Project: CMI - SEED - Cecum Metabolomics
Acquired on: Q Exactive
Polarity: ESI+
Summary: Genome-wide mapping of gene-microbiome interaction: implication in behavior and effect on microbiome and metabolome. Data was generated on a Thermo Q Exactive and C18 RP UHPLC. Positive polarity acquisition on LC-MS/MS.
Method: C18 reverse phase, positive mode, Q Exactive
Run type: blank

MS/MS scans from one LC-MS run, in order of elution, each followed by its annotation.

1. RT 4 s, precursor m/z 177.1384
(67.971,39)
(71.005,43)
(96.967,46)
(134.096,388) "C9H12N+ loss of C2H5N"
(143.847,41)
(177.138,999) "C11H17N2+ (precursor)"
Ion C11H17N2+, likely [M+H]+ of C11H16N2; structure open.
Chance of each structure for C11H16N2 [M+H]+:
1-(3-Methylphenyl)piperazine, Cc1cccc(N2CCNCC2)c1 (18%)
Ortho-Methylphenylpiperazine, Cc1ccccc1N1CCNCC1 (4%)
other (78%)

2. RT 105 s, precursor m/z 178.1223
(55.949,38)
(58.066,206) "C3H8N+"
(91.054,87) "C7H7+ loss of C4H9NO"
(119.049,501) "C8H7O+ loss of C3H9N"
(119.951,44)
(134.096,45) "C9H12N+ loss of C2H4O"
(155.974,65)
(178.122,999) "C11H16NO+ (precursor)"
Composition C11H16NO+; not identified further.
Chance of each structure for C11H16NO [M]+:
(3-formylphenyl)methyl-trimethylazanium, C[N+](C)(C)Cc1cccc(C=O)c1 (17%)
(2-formylphenyl)methyl-trimethylazanium, C[N+](C)(C)Cc1ccccc1C=O (17%)
trimethyl(phenacyl)azanium, C[N+](C)(C)CC(=O)c1ccccc1 (16%)
(4-formylphenyl)methyl-trimethylazanium, C[N+](C)(C)Cc1ccc(C=O)cc1 (4%)
other (46%)

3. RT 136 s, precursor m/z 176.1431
(58.966,11)
(75.883,16)
(81.070,26) "C6H9+ loss of C6H9N"
(91.054,28) "C7H7+ loss of C5H11N"
(93.070,18) "C7H9+ loss of C5H9N"
(95.085,15) "C7H11+ loss of C5H7N"
(105.070,33) "C8H9+ loss of C4H9N"
(119.085,67) "C9H11+ loss of C3H7N"
(133.101,63) "C10H13+ loss of C2H5N"
(134.096,92) "C9H12N+ loss of C3H6"
(135.043,24)
(147.115,22)
(153.937,32)
(160.111,14)
(176.143,999) "C12H18N+ (precursor)"
Composition C12H18N+; not identified further.

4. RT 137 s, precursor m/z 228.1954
(55.055,148) "C4H7+"
(67.055,330) "C5H7+"
(69.070,305) "C5H9+"
(73.065,65) "C4H9O+"
(81.070,532) "C6H9+"
(83.085,578) "C6H11+"
(93.070,62) "C7H9+"
(95.086,999) "C7H11+"
(97.065,67) "C6H9O+"
(97.101,254) "C7H13+"
(109.101,611) "C8H13+"
(111.081,64) "C7H11O+"
(119.085,141) "C9H11+"
(121.101,79) "C9H13+"
(133.101,319) "C10H13+ loss of C3H13NO2"
(147.117,82) "C11H15+ loss of C2H11NO2"
(149.132,63) "C11H17+ loss of C2H9NO2"
(175.148,703) "C13H19+ loss of 2 H2O + NH3"
(176.152,69)
(193.158,130) "C13H21O+ loss of H2O + NH3"
(210.186,257) "C13H24NO+ loss of H2O"
(228.195,89) "C13H26NO2+ (precursor)"
Composition C13H26NO2+; not identified further.

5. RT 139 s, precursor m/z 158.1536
(57.070,117) "C4H9+"
(76.933,34)
(94.943,11)
(102.091,431) "C5H12NO+ loss of C4H8"
(103.095,13)
(115.964,9)
(116.107,14)
(117.959,113)
(135.970,26)
(158.154,999) "C9H20NO+ (precursor)"
Ion C9H20NO+, likely [M+H]+ of C9H19NO; structure open.

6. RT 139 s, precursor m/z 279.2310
(67.054,241) "C5H7+"
(81.070,715) "C6H9+"
(85.101,142) "C6H13+"
(95.085,586) "C7H11+"
(109.101,304) "C8H13+"
(123.117,191) "C9H15+"
(174.828,153)
(195.846,128)
(219.057,199)
(279.230,999) "C18H31O2+ (precursor)"
Composition C18H31O2+; not identified further.

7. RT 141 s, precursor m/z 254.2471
(57.070,53) "C4H9+"
(69.070,29) "C5H9+"
(86.060,59) "C4H8NO+"
(100.075,264) "C5H10NO+"
(112.130,32)
(169.065,32)
(209.117,188)
(254.247,999) "C16H32NO+ (precursor)"
Composition C16H32NO+; not identified further.

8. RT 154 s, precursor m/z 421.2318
(141.088,19)
(146.981,534) "C2H5NaO4P+"
(203.044,76) "C6H13NaO4P+"
(221.054,156) "C6H15NaO5P+"
(321.143,325) "C12H27NaO6P+"
(322.147,15)
(421.232,999) "C18H39NaO7P+ (precursor)"
Ion C18H39NaO7P+, likely [M+Na]+ of C18H39O7P; structure open.

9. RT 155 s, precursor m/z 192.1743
(95.085,12) "C7H11+ loss of C6H11N"
(121.034,10)
(121.101,19) "C9H13+ loss of C4H9N"
(128.974,21)
(130.966,25)
(133.065,12)
(134.096,21) "C9H12N+ loss of C4H10"
(135.116,20)
(146.982,15)
(148.112,228) "C10H14N+ loss of C3H8"
(148.976,47)
(149.115,45)
(151.029,16)
(151.989,13)
(168.946,16)
(169.990,21)
(174.127,19)
(192.174,999) "C13H22N+ (precursor)"
Composition C13H22N+; not identified further.

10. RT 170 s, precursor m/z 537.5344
(281.294,259) "C18H37N2+"
(282.278,999) "C18H36NO+"
(283.283,109)
(299.305,188) "C18H39N2O+"
(537.536,23) "C34H69N2O2+ (precursor)"
Ion C34H69N2O2+, likely [M+H]+ of C34H68N2O2; structure open.
Chance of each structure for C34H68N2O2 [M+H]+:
N-[2-(hexadecanoylamino)ethyl]hexadecanamide, CCCCCCCCCCCCCCCC(=O)NCCNC(=O)CCCCCCCCCCCCCCC (58%)
other (42%)

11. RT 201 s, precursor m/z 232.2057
(64.044,39)
(73.893,40)
(105.856,45)
(133.890,42)
(148.112,70) "C10H14N+ loss of C6H12"
(162.127,73) "C11H16N+ loss of C5H10"
(164.827,49)
(174.127,74) "C12H16N+ loss of C4H10"
(232.206,999) "C16H26N+ (precursor)"
Composition C16H26N+; not identified further.
Chance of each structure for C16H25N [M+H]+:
N-[2,6-di(propan-2-yl)phenyl]-2-methylpropan-1-imine, CC(C)C=Nc1c(C(C)C)cccc1C(C)C (12%)
other (88%)

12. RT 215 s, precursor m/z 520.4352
(57.070,196) "C4H9+"
(63.991,59)
(116.145,65)
(149.060,118) "C9H9O2+"
(177.055,999) "C10H9O3+"
(187.239,61)
(233.117,75) "C14H17O3+"
(322.332,64)
Ion C32H58NO4+, likely [M+NH4]+ of C32H54O4; structure open.

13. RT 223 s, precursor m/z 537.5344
(117.991,39)
(198.212,43)
(281.294,170) "C18H37N2+"
(282.278,999) "C18H36NO+"
(283.283,73)
(296.703,54)
(299.306,170) "C18H39N2O+"
(306.770,37)
(420.394,39)
(483.833,43)
(532.066,44)
Ion C34H69N2O2+, likely [M+H]+ of C34H68N2O2; structure open.
Chance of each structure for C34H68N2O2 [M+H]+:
N-[2-(hexadecanoylamino)ethyl]hexadecanamide, CCCCCCCCCCCCCCCC(=O)NCCNC(=O)CCCCCCCCCCCCCCC (57%)
other (43%)

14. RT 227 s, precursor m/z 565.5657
(281.294,280) "C18H37N2+"
(282.278,999) "C18H36NO+"
(283.281,112)
(299.305,192) "C18H39N2O+"
(309.325,275) "C20H41N2+"
(310.309,962)
(311.312,113)
(327.336,176) "C20H43N2O+"
(565.565,48) "C36H73N2O2+ (precursor)"
Ion C36H73N2O2+, likely [M+H]+ of C36H72N2O2; structure open.
Chance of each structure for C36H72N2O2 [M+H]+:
N-[2-(hexadecanoylamino)ethyl]octadecanamide, CCCCCCCCCCCCCCCCCC(=O)NCCNC(=O)CCCCCCCCCCCCCCC (57%)
other (43%)

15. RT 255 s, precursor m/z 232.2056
(148.112,77) "C10H14N+ loss of C6H12"
(174.128,80) "C12H16N+ loss of C4H10"
(232.206,999) "C16H26N+ (precursor)"
Composition C16H26N+; not identified further.

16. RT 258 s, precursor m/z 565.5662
(125.119,26)
(138.994,21)
(159.166,25)
(173.160,25)
(273.930,30)
(281.294,214) "C18H37N2+"
(282.278,988) "C18H36NO+"
(283.282,58)
(299.305,155) "C18H39N2O+"
(309.325,259) "C20H41N2+"
(309.357,29)
(310.309,999) "C20H40NO+"
(311.313,46)
(327.336,118) "C20H43N2O+"
(370.817,24)
(516.016,32)
(565.561,28) "C36H73N2O2+ (precursor)"
Ion C36H73N2O2+, likely [M+H]+ of C36H72N2O2; structure open.
Chance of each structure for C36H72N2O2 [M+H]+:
N-[2-(hexadecanoylamino)ethyl]octadecanamide, CCCCCCCCCCCCCCCCCC(=O)NCCNC(=O)CCCCCCCCCCCCCCC (57%)
other (43%)

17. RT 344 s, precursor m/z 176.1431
(134.096,412) "C9H12N+ loss of C3H6"
(135.091,27)
(135.103,8)
(136.086,12)
(136.099,11)
(160.099,9)
(160.112,24) "C11H14N+ loss of CH4"
(161.119,25)
(176.143,999) "C12H18N+ (precursor)"
Composition C12H18N+; not identified further.

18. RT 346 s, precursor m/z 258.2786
(58.065,601) "C3H8N+"
(62.060,49) "C2H8NO+"
(99.976,55)
(138.949,67)
(140.895,49)
(167.158,58)
(255.300,63)
(258.279,999) "C16H36NO+ (precursor)"
Composition C16H36NO+; not identified further.

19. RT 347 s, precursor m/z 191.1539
(107.060,21)
(134.096,30)
(148.087,24)
(148.112,999) "C10H14N+ loss of C2H5N"
(149.082,22)
(149.116,55)
(150.102,21)
(174.127,104) "C12H16N+ loss of NH3"
(191.153,930) "C12H19N2+ (precursor)"
Ion C12H19N2+, likely [M+H]+ of C12H18N2; structure open.

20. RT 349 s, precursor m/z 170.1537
(55.055,53) "C4H7+"
(55.935,38)
(58.065,24)
(60.045,205) "C2H6NO+"
(69.070,380) "C5H9+"
(70.958,34)
(72.081,24)
(72.937,49)
(83.085,38)
(88.968,77)
(89.071,25)
(90.948,36)
(97.101,36)
(111.117,196) "C8H15+ loss of C2H5NO"
(128.143,999) "C8H18N+ loss of C2H2O"
(128.950,507)
(129.146,41)
(146.961,332)
(147.969,34)
(170.154,615) "C10H20NO+ (precursor)"
Composition C10H20NO+; not identified further.
